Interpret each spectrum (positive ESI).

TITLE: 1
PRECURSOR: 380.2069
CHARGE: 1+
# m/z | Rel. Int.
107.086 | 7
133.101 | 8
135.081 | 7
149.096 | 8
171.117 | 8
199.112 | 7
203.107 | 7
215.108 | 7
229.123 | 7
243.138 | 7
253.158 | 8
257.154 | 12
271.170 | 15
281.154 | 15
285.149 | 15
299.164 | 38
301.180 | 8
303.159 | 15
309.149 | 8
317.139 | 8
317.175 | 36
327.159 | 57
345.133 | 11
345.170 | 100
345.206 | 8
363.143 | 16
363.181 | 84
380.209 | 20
Ion C20H30NO6+, likely [M+NH4]+ of C20H26O6; structure open. It comes off at 414 s.
Fragment ions: 380.209 precursor; 363.181 C20H27O6+ (loss of NH3); 345.170 C20H25O5+ (loss of H2O + NH3); 327.159 C20H23O4+ (loss of 2 H2O + NH3); 317.175 C19H25O4+ (loss of CH5NO2); 317.139 C18H21O5+ (loss of C2H9NO); 309.149 C20H21O3+ (loss of H9NO3); 303.159 C18H23O4+ (loss of C2H7NO2); 301.180 C19H25O3+ (loss of CH5NO3); 299.164 C19H23O3+ (loss of CH7NO3); 285.149 C18H21O3+ (loss of C2H9NO3); 281.154 C19H21O2+ (loss of CH9NO4); 271.170 C18H23O2+; 257.154 C17H21O2+; 253.158 C18H21O+; 243.138 C16H19O2+; 229.123 C15H17O2+; 215.108 C14H15O2+; 203.107 C13H15O2+; 199.112 C14H15O+; 171.117 C13H15+; 149.096 C10H13O+; 135.081 C9H11O+; 133.101 C10H13+; 107.086 C8H11+

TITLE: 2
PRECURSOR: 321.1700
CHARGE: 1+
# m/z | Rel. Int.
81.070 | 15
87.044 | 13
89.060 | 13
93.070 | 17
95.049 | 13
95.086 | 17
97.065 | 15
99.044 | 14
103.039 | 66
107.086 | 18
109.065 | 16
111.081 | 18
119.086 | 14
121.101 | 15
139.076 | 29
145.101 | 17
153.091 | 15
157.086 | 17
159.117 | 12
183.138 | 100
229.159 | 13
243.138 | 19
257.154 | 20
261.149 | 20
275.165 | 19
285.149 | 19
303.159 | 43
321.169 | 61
Ion C18H25O5+, likely [M+H]+ of C18H24O5; structure open. It comes off at 428 s.
Fragment ions: 321.169 precursor; 303.159 C18H23O4+ (loss of H2O); 285.149 C18H21O3+ (loss of 2 H2O); 275.165 C17H23O3+ (loss of CH2O2); 261.149 C16H21O3+ (loss of C2H4O2); 257.154 C17H21O2+ (loss of CH2O2 + H2O); 243.138 C16H19O2+ (loss of C2H6O3); 229.159 C16H21O+ (loss of C2H4O4); 183.138 C11H19O2+; 159.117 C12H15+; 157.086 C8H13O3+; 153.091 C9H13O2+; 145.101 C11H13+; 139.076 C8H11O2+; 119.086 C9H11+; 111.081 C7H11O+; 109.065 C7H9O+; 107.086 C8H11+; 103.039 C4H7O3+; 99.044 C5H7O2+; 97.065 C6H9O+; 95.086 C7H11+; 95.049 C6H7O+; 93.070 C7H9+; 87.044 C4H7O2+; 81.070 C6H9+

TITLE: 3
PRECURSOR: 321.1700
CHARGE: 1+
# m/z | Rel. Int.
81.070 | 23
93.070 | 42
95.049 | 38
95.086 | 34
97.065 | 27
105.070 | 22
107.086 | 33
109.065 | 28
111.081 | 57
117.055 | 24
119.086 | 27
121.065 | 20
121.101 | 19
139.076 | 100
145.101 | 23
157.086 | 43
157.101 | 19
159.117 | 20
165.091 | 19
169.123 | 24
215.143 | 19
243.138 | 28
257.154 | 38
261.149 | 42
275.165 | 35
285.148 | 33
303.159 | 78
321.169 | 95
Ion formula C18H25O5+; adduct and structure open. It comes off at 440 s.
Fragment ions: 321.169 precursor; 303.159 C18H23O4+ (loss of H2O); 285.148 C18H21O3+ (loss of 2 H2O); 275.165 C17H23O3+ (loss of CH2O2); 261.149 C16H21O3+ (loss of C2H4O2); 257.154 C17H21O2+ (loss of CH2O2 + H2O); 243.138 C16H19O2+ (loss of C2H6O3); 215.143 C15H19O+; 169.123 C10H17O2+; 165.091 C10H13O2+; 159.117 C12H15+; 157.101 C12H13+; 157.086 C8H13O3+; 145.101 C11H13+; 139.076 C8H11O2+; 121.065 C8H9O+; 119.086 C9H11+; 117.055 C5H9O3+; 111.081 C7H11O+; 109.065 C7H9O+; 107.086 C8H11+; 105.070 C8H9+; 97.065 C6H9O+; 95.086 C7H11+; 95.049 C6H7O+; 93.070 C7H9+; 81.070 C6H9+

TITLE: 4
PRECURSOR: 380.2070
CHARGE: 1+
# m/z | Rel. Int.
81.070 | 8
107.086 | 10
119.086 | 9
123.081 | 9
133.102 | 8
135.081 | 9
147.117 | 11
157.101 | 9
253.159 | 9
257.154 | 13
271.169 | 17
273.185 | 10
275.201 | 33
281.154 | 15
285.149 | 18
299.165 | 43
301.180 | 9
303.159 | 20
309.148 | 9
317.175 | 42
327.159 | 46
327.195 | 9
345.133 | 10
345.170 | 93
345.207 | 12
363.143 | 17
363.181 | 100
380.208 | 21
Ion C20H30NO6+, likely [M+NH4]+ of C20H26O6; structure open. It comes off at 420 s.
Fragment ions: 380.208 precursor; 363.181 C20H27O6+ (loss of NH3); 345.170 C20H25O5+ (loss of H2O + NH3); 327.159 C20H23O4+ (loss of 2 H2O + NH3); 317.175 C19H25O4+ (loss of CH5NO2); 309.148 C20H21O3+ (loss of H9NO3); 303.159 C18H23O4+ (loss of C2H7NO2); 301.180 C19H25O3+ (loss of CH5NO3); 299.165 C19H23O3+ (loss of CH7NO3); 285.149 C18H21O3+ (loss of C2H9NO3); 281.154 C19H21O2+ (loss of CH9NO4); 275.201 C18H27O2+; 273.185 C18H25O2+; 271.169 C18H23O2+; 257.154 C17H21O2+; 253.159 C18H21O+; 157.101 C12H13+; 147.117 C11H15+; 135.081 C9H11O+; 133.102 C10H13+; 123.081 C8H11O+; 119.086 C9H11+; 107.086 C8H11+; 81.070 C6H9+

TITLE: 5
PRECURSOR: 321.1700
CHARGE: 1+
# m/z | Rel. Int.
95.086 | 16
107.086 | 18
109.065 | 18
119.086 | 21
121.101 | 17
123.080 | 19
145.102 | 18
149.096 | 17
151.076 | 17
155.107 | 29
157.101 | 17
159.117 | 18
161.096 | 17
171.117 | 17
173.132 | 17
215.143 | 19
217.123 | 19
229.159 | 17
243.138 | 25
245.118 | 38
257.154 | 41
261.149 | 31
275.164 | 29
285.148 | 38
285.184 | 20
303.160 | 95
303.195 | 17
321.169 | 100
Ion formula C18H25O5+; adduct and structure open. It comes off at 419 s.
Fragment ions: 321.169 precursor; 303.160 C18H23O4+ (loss of H2O); 285.148 C18H21O3+ (loss of 2 H2O); 275.164 C17H23O3+ (loss of CH2O2); 261.149 C16H21O3+ (loss of C2H4O2); 257.154 C17H21O2+ (loss of CH2O2 + H2O); 245.118 C15H17O3+ (loss of C3H8O2); 243.138 C16H19O2+ (loss of C2H6O3); 229.159 C16H21O+ (loss of C2H4O4); 217.123 C14H17O2+; 215.143 C15H19O+; 173.132 C13H17+; 171.117 C13H15+; 161.096 C11H13O+; 159.117 C12H15+; 157.101 C12H13+; 155.107 C9H15O2+; 151.076 C9H11O2+; 149.096 C10H13O+; 145.102 C11H13+; 123.080 C8H11O+; 119.086 C9H11+; 109.065 C7H9O+; 107.086 C8H11+; 95.086 C7H11+

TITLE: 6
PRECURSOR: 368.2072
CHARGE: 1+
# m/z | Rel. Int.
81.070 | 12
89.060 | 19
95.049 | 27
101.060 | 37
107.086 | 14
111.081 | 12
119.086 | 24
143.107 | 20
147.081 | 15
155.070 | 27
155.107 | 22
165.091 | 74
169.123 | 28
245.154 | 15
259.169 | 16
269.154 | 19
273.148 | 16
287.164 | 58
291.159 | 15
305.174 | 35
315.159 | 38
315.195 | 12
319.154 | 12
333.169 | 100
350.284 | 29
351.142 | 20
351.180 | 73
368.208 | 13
Ion C19H30NO6+, likely [M+NH4]+ of C19H26O6; structure open. It comes off at 415 s.
Fragment ions: 368.208 precursor; 351.180 C19H27O6+ (loss of NH3); 333.169 C19H25O5+ (loss of H2O + NH3); 319.154 C18H23O5+ (loss of CH7NO); 315.159 C19H23O4+ (loss of 2 H2O + NH3); 305.174 C18H25O4+ (loss of CH5NO2); 291.159 C17H23O4+ (loss of C2H7NO2); 287.164 C18H23O3+ (loss of CH7NO3); 273.148 C17H21O3+ (loss of C2H9NO3); 269.154 C18H21O2+ (loss of CH9NO4); 259.169 C17H23O2+; 245.154 C16H21O2+; 169.123 C10H17O2+; 165.091 C10H13O2+; 155.107 C9H15O2+; 155.070 C8H11O3+; 147.081 C10H11O+; 143.107 C8H15O2+; 119.086 C9H11+; 111.081 C7H11O+; 107.086 C8H11+; 101.060 C5H9O2+; 95.049 C6H7O+; 89.060 C4H9O2+; 81.070 C6H9+

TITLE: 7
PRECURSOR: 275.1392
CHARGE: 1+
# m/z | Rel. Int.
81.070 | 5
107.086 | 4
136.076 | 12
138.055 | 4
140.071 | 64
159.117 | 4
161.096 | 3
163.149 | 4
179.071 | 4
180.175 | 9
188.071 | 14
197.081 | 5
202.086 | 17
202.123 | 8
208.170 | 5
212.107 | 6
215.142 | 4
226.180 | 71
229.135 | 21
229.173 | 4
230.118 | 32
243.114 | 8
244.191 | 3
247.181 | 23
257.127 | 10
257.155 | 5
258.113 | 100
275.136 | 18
Ion formula C15H19N2O3+; adduct and structure open. It comes off at 432 s.
Fragment ions: 258.113 C15H16NO3+ (loss of NH3); 243.114 C14H15N2O2+ (loss of CH4O); 230.118 C14H16NO2+ (loss of CH3NO); 212.107 C14H14NO+ (loss of CH5NO2); 202.123 C13H16NO+ (loss of C2H3NO2); 202.086 C12H12NO2+ (loss of C3H7NO); 188.071 C11H10NO2+ (loss of C4H9NO); 179.071 C10H11O3+ (loss of C5H8N2); 140.071 C7H10NO2+; 136.076 C8H10NO+; 81.070 C6H9+

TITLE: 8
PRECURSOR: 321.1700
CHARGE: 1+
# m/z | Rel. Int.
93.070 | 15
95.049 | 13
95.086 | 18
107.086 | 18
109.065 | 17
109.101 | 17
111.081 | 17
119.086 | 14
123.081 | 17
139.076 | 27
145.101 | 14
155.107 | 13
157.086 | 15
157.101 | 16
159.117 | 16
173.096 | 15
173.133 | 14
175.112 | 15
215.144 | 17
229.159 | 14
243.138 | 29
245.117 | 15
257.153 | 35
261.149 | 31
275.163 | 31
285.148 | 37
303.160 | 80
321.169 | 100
Ion C18H25O5+, likely [M+H]+ of C18H24O5; structure open. It comes off at 413 s.
Structure candidates, most likely first: CC1CC(=O)C2(C)C1CC(=O)C1(C)C3C(=O)OC(C3C)C(O)C21 as [M+H]+ (in silico), p=0.05; CC12CC(=O)C3C(CCC(=O)C3(C)CCC(=O)O)C1CCC2=O as [M+H]+, p=0.04; CC1(CC(=O)O)C(=O)CCC2(C)C1CCC(=O)C2(C)CCC(=O)O as [M+H-H2O]+, p=0.03; none of these, p=0.88
Fragment ions: 321.169 precursor; 303.160 C18H23O4+ (loss of H2O); 285.148 C18H21O3+ (loss of 2 H2O); 261.149 C16H21O3+ (loss of C2H4O2); 257.153 C17H21O2+ (loss of CH2O2 + H2O); 245.117 C15H17O3+ (loss of C3H8O2); 243.138 C16H19O2+ (loss of C2H6O3); 229.159 C16H21O+ (loss of C2H4O4); 215.144 C15H19O+; 175.112 C12H15O+; 173.133 C13H17+; 173.096 C12H13O+; 159.117 C12H15+; 157.101 C12H13+; 157.086 C8H13O3+; 155.107 C9H15O2+; 145.101 C11H13+; 139.076 C8H11O2+; 123.081 C8H11O+; 119.086 C9H11+; 111.081 C7H11O+; 109.101 C8H13+; 109.065 C7H9O+; 107.086 C8H11+; 95.086 C7H11+; 95.049 C6H7O+; 93.070 C7H9+

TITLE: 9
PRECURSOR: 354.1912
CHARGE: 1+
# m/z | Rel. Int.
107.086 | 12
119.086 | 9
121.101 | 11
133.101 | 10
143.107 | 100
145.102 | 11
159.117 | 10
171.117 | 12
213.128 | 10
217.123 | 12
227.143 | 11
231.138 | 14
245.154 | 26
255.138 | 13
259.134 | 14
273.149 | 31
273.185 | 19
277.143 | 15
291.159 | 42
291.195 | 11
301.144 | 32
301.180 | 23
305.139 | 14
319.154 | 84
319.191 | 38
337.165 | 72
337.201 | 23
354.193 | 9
Ion C18H28NO6+, likely [M+NH4]+ of C18H24O6; structure open. It comes off at 433 s.
Fragment ions: 354.193 precursor; 337.165 C18H25O6+ (loss of NH3); 319.154 C18H23O5+ (loss of H2O + NH3); 305.139 C17H21O5+ (loss of CH7NO); 301.144 C18H21O4+ (loss of 2 H2O + NH3); 291.159 C17H23O4+ (loss of CH5NO2); 277.143 C16H21O4+ (loss of C2H7NO2); 273.149 C17H21O3+ (loss of CH7NO3); 259.134 C16H19O3+ (loss of C2H9NO3); 255.138 C17H19O2+ (loss of CH9NO4); 245.154 C16H21O2+; 231.138 C15H19O2+; 227.143 C16H19O+; 217.123 C14H17O2+; 213.128 C15H17O+; 171.117 C13H15+; 159.117 C12H15+; 145.102 C11H13+; 143.107 C8H15O2+; 133.101 C10H13+; 119.086 C9H11+; 107.086 C8H11+

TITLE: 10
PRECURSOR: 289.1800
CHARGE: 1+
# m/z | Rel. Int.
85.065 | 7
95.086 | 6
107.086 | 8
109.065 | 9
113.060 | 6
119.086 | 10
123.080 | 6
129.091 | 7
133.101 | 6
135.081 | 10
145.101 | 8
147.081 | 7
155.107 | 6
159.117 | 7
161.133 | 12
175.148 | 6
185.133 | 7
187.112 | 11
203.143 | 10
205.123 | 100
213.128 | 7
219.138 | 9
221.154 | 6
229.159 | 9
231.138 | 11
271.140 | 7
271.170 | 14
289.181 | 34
Ion formula C18H25O3+; adduct and structure open. It comes off at 415 s.
Fragment ions: 289.181 precursor; 271.170 C18H23O2+ (loss of H2O); 231.138 C15H19O2+ (loss of C3H6O); 229.159 C16H21O+ (loss of C2H4O2); 221.154 C14H21O2+ (loss of C4H4O); 219.138 C14H19O2+ (loss of C4H6O); 213.128 C15H17O+ (loss of C3H8O2); 205.123 C13H17O2+ (loss of C5H8O); 203.143 C14H19O+ (loss of C4H6O2); 187.112 C13H15O+; 185.133 C14H17+; 175.148 C13H19+; 161.133 C12H17+; 159.117 C12H15+; 155.107 C9H15O2+; 147.081 C10H11O+; 145.101 C11H13+; 135.081 C9H11O+; 133.101 C10H13+; 129.091 C7H13O2+; 123.080 C8H11O+; 119.086 C9H11+; 113.060 C6H9O2+; 109.065 C7H9O+; 107.086 C8H11+; 95.086 C7H11+; 85.065 C5H9O+

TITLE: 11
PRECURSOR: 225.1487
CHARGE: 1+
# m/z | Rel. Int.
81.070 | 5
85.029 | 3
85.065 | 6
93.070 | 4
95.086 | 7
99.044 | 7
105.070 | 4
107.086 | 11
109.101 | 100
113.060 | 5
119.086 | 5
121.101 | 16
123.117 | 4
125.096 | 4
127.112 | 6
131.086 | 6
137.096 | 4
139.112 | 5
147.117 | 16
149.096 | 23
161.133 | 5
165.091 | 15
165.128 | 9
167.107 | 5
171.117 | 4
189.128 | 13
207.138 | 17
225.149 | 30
Ion C13H21O3+, likely [M+H]+ of C13H20O3; structure open. It comes off at 419 s.
Fragment ions: 225.149 precursor; 207.138 C13H19O2+ (loss of H2O); 189.128 C13H17O+ (loss of 2 H2O); 167.107 C10H15O2+ (loss of C3H6O); 165.128 C11H17O+ (loss of C2H4O2); 165.091 C10H13O2+ (loss of C3H8O); 161.133 C12H17+ (loss of CH2O2 + H2O); 149.096 C10H13O+ (loss of C3H8O2); 147.117 C11H15+ (loss of C2H6O3); 139.112 C9H15O+ (loss of C4H6O2); 131.086 C10H11+ (loss of C3H10O3); 127.112 C8H15O+ (loss of C5H6O2); 119.086 C9H11+; 113.060 C6H9O2+; 109.101 C8H13+; 107.086 C8H11+; 99.044 C5H7O2+; 95.086 C7H11+; 85.065 C5H9O+; 81.070 C6H9+

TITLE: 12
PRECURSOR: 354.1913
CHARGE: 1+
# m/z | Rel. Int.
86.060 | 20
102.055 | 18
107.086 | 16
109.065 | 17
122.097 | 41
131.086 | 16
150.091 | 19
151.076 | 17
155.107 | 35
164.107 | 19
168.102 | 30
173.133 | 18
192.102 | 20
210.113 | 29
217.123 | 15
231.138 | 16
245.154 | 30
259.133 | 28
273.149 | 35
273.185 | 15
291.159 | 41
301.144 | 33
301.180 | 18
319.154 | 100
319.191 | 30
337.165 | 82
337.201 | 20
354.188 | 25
Ion formula C18H28NO6+; adduct and structure open. It comes off at 424 s.
Fragment ions: 354.188 precursor; 337.165 C18H25O6+ (loss of NH3); 319.154 C18H23O5+ (loss of H2O + NH3); 301.144 C18H21O4+ (loss of 2 H2O + NH3); 291.159 C17H23O4+ (loss of CH5NO2); 273.149 C17H21O3+ (loss of CH7NO3); 259.133 C16H19O3+ (loss of C2H9NO3); 245.154 C16H21O2+; 231.138 C15H19O2+; 217.123 C14H17O2+; 210.113 C11H16NO3+; 192.102 C11H14NO2+; 173.133 C13H17+; 168.102 C9H14NO2+; 164.107 C10H14NO+; 155.107 C9H15O2+; 151.076 C9H11O2+; 150.091 C9H12NO+; 131.086 C10H11+; 109.065 C7H9O+; 107.086 C8H11+

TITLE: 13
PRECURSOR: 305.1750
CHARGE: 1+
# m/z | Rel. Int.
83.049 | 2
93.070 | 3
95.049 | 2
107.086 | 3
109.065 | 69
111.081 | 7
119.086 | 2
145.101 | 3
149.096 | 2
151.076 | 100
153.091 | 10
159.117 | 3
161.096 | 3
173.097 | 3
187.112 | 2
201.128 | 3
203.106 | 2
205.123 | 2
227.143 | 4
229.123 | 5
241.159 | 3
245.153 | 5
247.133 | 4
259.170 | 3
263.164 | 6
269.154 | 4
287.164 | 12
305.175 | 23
Ion formula C18H25O4+; adduct and structure open. It comes off at 429 s.
Fragment ions: 305.175 precursor; 287.164 C18H23O3+ (loss of H2O); 263.164 C16H23O3+ (loss of C2H2O); 247.133 C15H19O3+ (loss of C3H6O); 245.153 C16H21O2+ (loss of C2H4O2); 229.123 C15H17O2+ (loss of C3H8O2); 153.091 C9H13O2+; 151.076 C9H11O2+; 111.081 C7H11O+; 109.065 C7H9O+

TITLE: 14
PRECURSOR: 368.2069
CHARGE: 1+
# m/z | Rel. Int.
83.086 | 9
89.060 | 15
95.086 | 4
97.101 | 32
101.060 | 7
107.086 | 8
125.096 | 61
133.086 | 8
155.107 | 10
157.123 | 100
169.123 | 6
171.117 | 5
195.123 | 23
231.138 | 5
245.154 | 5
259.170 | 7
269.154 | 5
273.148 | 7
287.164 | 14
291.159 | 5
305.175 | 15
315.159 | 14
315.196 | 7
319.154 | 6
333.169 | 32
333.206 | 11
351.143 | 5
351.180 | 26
Ion C19H30NO6+, likely [M+NH4]+ of C19H26O6; structure open. It comes off at 435 s.
Fragment ions: 351.180 C19H27O6+ (loss of NH3); 333.169 C19H25O5+ (loss of H2O + NH3); 319.154 C18H23O5+ (loss of CH7NO); 315.159 C19H23O4+ (loss of 2 H2O + NH3); 305.175 C18H25O4+ (loss of CH5NO2); 291.159 C17H23O4+ (loss of C2H7NO2); 287.164 C18H23O3+ (loss of CH7NO3); 273.148 C17H21O3+ (loss of C2H9NO3); 269.154 C18H21O2+ (loss of CH9NO4); 259.170 C17H23O2+; 245.154 C16H21O2+; 231.138 C15H19O2+; 195.123 C8H19O5+; 171.117 C13H15+; 169.123 C10H17O2+; 157.123 C9H17O2+; 155.107 C9H15O2+; 133.086 C6H13O3+; 125.096 C8H13O+; 107.086 C8H11+; 101.060 C5H9O2+; 97.101 C7H13+; 89.060 C4H9O2+; 83.086 C6H11+

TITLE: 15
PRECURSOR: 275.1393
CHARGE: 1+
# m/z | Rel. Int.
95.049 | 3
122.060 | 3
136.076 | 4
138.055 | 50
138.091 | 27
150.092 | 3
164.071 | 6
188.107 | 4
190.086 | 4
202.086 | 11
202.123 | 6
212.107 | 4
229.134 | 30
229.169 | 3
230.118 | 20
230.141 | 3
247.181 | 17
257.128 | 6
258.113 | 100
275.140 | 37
Ion formula C15H19N2O3+; adduct and structure open. It comes off at 427 s.
Fragment ions: 275.140 precursor; 258.113 C15H16NO3+ (loss of NH3); 257.128 C15H17N2O2+ (loss of H2O); 230.118 C14H16NO2+ (loss of CH3NO); 229.134 C14H17N2O+ (loss of CH2O2); 202.123 C13H16NO+ (loss of C2H3NO2); 202.086 C12H12NO2+ (loss of C3H7NO); 164.071 C9H10NO2+; 138.091 C8H12NO+; 138.055 C7H8NO2+; 136.076 C8H10NO+

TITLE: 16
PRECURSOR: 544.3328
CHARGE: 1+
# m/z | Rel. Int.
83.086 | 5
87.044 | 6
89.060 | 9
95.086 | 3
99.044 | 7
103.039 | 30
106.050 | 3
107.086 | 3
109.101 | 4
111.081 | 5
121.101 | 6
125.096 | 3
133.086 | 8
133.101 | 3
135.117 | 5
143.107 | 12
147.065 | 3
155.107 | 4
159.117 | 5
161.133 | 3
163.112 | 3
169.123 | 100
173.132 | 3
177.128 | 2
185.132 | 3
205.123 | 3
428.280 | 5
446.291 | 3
Ion C24H50NO12+, likely [M+NH4]+ of C24H46O12; structure open. Likely class: Carboxylic acids and derivatives. It comes off at 435 s.
Fragment ions: 169.123 C10H17O2+; 159.117 C12H15+; 155.107 C9H15O2+; 143.107 C8H15O2+; 135.117 C10H15+; 133.086 C6H13O3+; 111.081 C7H11O+; 109.101 C8H13+; 103.039 C4H7O3+; 99.044 C5H7O2+; 89.060 C4H9O2+; 87.044 C4H7O2+; 83.086 C6H11+

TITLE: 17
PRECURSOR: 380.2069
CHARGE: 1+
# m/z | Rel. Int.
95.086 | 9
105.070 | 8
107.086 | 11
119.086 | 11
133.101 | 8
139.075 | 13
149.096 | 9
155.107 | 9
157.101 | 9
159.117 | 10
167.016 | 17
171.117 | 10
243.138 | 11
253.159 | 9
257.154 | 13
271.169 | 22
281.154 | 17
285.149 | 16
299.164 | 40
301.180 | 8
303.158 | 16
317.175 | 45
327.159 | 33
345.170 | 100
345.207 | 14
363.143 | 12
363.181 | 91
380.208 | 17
Ion C20H30NO6+, likely [M+NH4]+ of C20H26O6; structure open. It comes off at 439 s.
Fragment ions: 380.208 precursor; 363.181 C20H27O6+ (loss of NH3); 345.170 C20H25O5+ (loss of H2O + NH3); 327.159 C20H23O4+ (loss of 2 H2O + NH3); 317.175 C19H25O4+ (loss of CH5NO2); 303.158 C18H23O4+ (loss of C2H7NO2); 301.180 C19H25O3+ (loss of CH5NO3); 299.164 C19H23O3+ (loss of CH7NO3); 285.149 C18H21O3+ (loss of C2H9NO3); 281.154 C19H21O2+ (loss of CH9NO4); 271.169 C18H23O2+; 257.154 C17H21O2+; 253.159 C18H21O+; 243.138 C16H19O2+; 171.117 C13H15+; 159.117 C12H15+; 157.101 C12H13+; 155.107 C9H15O2+; 149.096 C10H13O+; 139.075 C8H11O2+; 133.101 C10H13+; 119.086 C9H11+; 107.086 C8H11+; 105.070 C8H9+; 95.086 C7H11+

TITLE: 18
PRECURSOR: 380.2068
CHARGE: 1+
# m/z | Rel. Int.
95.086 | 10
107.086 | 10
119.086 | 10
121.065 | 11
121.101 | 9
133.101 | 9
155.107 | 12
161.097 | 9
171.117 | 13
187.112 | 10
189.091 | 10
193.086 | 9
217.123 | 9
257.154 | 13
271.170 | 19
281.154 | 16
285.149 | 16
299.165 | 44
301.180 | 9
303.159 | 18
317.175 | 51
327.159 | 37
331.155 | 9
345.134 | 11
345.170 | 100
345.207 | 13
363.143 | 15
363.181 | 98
Ion C20H30NO6+, likely [M+NH4]+ of C20H26O6; structure open. It comes off at 433 s.
Fragment ions: 363.181 C20H27O6+ (loss of NH3); 345.170 C20H25O5+ (loss of H2O + NH3); 331.155 C19H23O5+ (loss of CH7NO); 327.159 C20H23O4+ (loss of 2 H2O + NH3); 317.175 C19H25O4+ (loss of CH5NO2); 303.159 C18H23O4+ (loss of C2H7NO2); 301.180 C19H25O3+ (loss of CH5NO3); 299.165 C19H23O3+ (loss of CH7NO3); 285.149 C18H21O3+ (loss of C2H9NO3); 281.154 C19H21O2+ (loss of CH9NO4); 271.170 C18H23O2+; 257.154 C17H21O2+; 217.123 C14H17O2+; 193.086 C11H13O3+; 189.091 C12H13O2+; 187.112 C13H15O+; 171.117 C13H15+; 161.097 C11H13O+; 155.107 C9H15O2+; 133.101 C10H13+; 121.065 C8H9O+; 119.086 C9H11+; 107.086 C8H11+; 95.086 C7H11+

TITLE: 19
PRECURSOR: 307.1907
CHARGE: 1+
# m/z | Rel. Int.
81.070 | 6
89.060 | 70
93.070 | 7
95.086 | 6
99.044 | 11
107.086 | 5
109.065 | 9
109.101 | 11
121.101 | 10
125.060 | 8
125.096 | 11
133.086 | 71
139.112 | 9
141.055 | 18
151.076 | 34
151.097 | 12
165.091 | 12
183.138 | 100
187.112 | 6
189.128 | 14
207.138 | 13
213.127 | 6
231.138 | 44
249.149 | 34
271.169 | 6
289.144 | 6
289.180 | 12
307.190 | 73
Ion formula C18H27O4+; adduct and structure open. It comes off at 418 s.
Fragment ions: 307.190 precursor; 289.180 C18H25O3+ (loss of H2O); 271.169 C18H23O2+ (loss of 2 H2O); 249.149 C15H21O3+ (loss of C3H6O); 231.138 C15H19O2+ (loss of C3H8O2); 213.127 C15H17O+ (loss of C3H10O3); 207.138 C13H19O2+; 189.128 C13H17O+; 187.112 C13H15O+; 183.138 C11H19O2+; 165.091 C10H13O2+; 151.097 C6H15O4+; 151.076 C9H11O2+; 141.055 C7H9O3+; 139.112 C9H15O+; 125.096 C8H13O+; 125.060 C7H9O2+; 109.101 C8H13+; 109.065 C7H9O+; 107.086 C8H11+; 99.044 C5H7O2+; 95.086 C7H11+; 93.070 C7H9+; 81.070 C6H9+

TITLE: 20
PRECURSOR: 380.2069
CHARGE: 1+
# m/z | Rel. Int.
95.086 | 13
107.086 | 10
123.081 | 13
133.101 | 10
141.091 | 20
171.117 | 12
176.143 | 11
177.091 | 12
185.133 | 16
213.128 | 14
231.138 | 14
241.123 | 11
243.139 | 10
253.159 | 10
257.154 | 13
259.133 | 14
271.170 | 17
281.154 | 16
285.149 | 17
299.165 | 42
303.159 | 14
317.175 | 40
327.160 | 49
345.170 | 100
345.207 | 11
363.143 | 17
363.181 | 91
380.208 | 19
Ion C20H30NO6+, likely [M+NH4]+ of C20H26O6; structure open. It comes off at 426 s.
Fragment ions: 380.208 precursor; 363.181 C20H27O6+ (loss of NH3); 345.170 C20H25O5+ (loss of H2O + NH3); 327.160 C20H23O4+ (loss of 2 H2O + NH3); 317.175 C19H25O4+ (loss of CH5NO2); 303.159 C18H23O4+ (loss of C2H7NO2); 299.165 C19H23O3+ (loss of CH7NO3); 285.149 C18H21O3+ (loss of C2H9NO3); 281.154 C19H21O2+ (loss of CH9NO4); 271.170 C18H23O2+; 259.133 C16H19O3+; 257.154 C17H21O2+; 253.159 C18H21O+; 243.139 C16H19O2+; 231.138 C15H19O2+; 213.128 C15H17O+; 185.133 C14H17+; 177.091 C11H13O2+; 176.143 C12H18N+; 171.117 C13H15+; 141.091 C8H13O2+; 133.101 C10H13+; 123.081 C8H11O+; 107.086 C8H11+; 95.086 C7H11+

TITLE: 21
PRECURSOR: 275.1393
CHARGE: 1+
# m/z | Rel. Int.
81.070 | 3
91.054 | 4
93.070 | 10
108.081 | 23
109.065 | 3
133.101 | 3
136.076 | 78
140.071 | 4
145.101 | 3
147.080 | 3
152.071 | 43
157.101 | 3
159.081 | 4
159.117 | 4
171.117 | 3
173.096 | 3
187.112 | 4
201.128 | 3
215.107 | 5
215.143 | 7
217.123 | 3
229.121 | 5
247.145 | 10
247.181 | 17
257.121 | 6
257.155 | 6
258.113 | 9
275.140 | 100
Ion formula C15H19N2O3+; adduct and structure open. It comes off at 420 s.
Fragment ions: 275.140 precursor; 258.113 C15H16NO3+ (loss of NH3); 247.145 C14H19N2O2+ (loss of CO); 215.107 C14H15O2+ (loss of CH4N2O); 201.128 C14H17O+ (loss of CH2N2O2); 187.112 C13H15O+ (loss of C2H4N2O2); 173.096 C12H13O+; 171.117 C13H15+; 159.117 C12H15+; 159.081 C11H11O+; 152.071 C8H10NO2+; 140.071 C7H10NO2+; 136.076 C8H10NO+; 109.065 C7H9O+; 108.081 C7H10N+; 93.070 C7H9+; 91.054 C7H7+

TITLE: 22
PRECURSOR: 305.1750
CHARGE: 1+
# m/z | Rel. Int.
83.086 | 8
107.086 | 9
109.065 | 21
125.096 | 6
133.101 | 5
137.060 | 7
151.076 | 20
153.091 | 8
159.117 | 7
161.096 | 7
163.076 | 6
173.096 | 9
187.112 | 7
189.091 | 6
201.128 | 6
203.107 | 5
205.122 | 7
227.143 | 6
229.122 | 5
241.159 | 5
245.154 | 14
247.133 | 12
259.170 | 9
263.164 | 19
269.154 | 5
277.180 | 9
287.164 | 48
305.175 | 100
Ion formula C18H25O4+; adduct and structure open. It comes off at 435 s.
Fragment ions: 305.175 precursor; 287.164 C18H23O3+ (loss of H2O); 277.180 C17H25O3+ (loss of CO); 269.154 C18H21O2+ (loss of 2 H2O); 263.164 C16H23O3+ (loss of C2H2O); 259.170 C17H23O2+ (loss of CH2O2); 247.133 C15H19O3+ (loss of C3H6O); 245.154 C16H21O2+ (loss of C2H4O2); 241.159 C17H21O+ (loss of CH2O2 + H2O); 229.122 C15H17O2+ (loss of C3H8O2); 227.143 C16H19O+ (loss of C2H6O3); 205.122 C13H17O2+; 203.107 C13H15O2+; 201.128 C14H17O+; 189.091 C12H13O2+; 187.112 C13H15O+; 173.096 C12H13O+; 163.076 C10H11O2+; 161.096 C11H13O+; 159.117 C12H15+; 153.091 C9H13O2+; 151.076 C9H11O2+; 137.060 C8H9O2+; 133.101 C10H13+; 125.096 C8H13O+; 109.065 C7H9O+; 107.086 C8H11+; 83.086 C6H11+

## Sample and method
Source given for the study: Ocean Environmental Samples
MS platform: Q Exactive
Method: Q Exactive
Study: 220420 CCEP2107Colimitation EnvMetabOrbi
Keywords: Ocean
